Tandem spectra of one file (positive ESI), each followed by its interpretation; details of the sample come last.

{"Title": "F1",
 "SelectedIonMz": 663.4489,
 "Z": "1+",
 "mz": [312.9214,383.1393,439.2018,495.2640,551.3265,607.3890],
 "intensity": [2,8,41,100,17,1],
 "ion": ["","C22H24O4P+","C26H32O4P+","C30H40O4P+","C34H48O4P+","C38H56O4P+ (C4H8 lost)"]}
Result: Level 2: Tris(2,4-di-tert-butylphenyl)phosphate | C42H63O4P | [M+H]+ | CC(C)(C)c1ccc(OP(=O)(Oc2ccc(C(C)(C)C)cc2C(C)(C)C)Oc2ccc(C(C)(C)C)cc2C(C)(C)C)c(C(C)(C)C)c1. Eluted at 4822 s.

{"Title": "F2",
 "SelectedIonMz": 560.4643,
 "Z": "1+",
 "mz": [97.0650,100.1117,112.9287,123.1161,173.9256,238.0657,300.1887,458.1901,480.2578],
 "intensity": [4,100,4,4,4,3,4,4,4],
 "ion": ["","C6H14N+","","C9H15+","","","","",""]}
Result: Composition C35H62NO4+; not identified further. Eluted at 4851 s.

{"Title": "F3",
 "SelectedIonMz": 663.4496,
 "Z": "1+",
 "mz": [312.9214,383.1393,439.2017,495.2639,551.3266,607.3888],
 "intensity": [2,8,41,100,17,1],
 "ion": ["","C22H24O4P+","C26H32O4P+","C30H40O4P+","C34H48O4P+","C38H56O4P+ (C4H8 lost)"]}
Result: C42H63O4P, seen as [M+H]+. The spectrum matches Tris(2,4-di-tert-butylphenyl)phosphate, CC(C)(C)c1ccc(OP(=O)(Oc2ccc(C(C)(C)C)cc2C(C)(C)C)Oc2ccc(C(C)(C)C)cc2C(C)(C)C)c(C(C)(C)C)c1 (MSI level 2). Eluted at 4883 s.

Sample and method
Source: Mus musculus
Instrument: LTQ Orbitrap Velos Pro
Preparation in this study: Lung homogenized in ammonium bicarbonate; MPLEx chloroform/methanol extraction, lipid (organic) phase analysed by LC-MS/MS on LTQ Orbitrap Velos Pro, positive mode.
Material: lung
Time: 2 days
Method: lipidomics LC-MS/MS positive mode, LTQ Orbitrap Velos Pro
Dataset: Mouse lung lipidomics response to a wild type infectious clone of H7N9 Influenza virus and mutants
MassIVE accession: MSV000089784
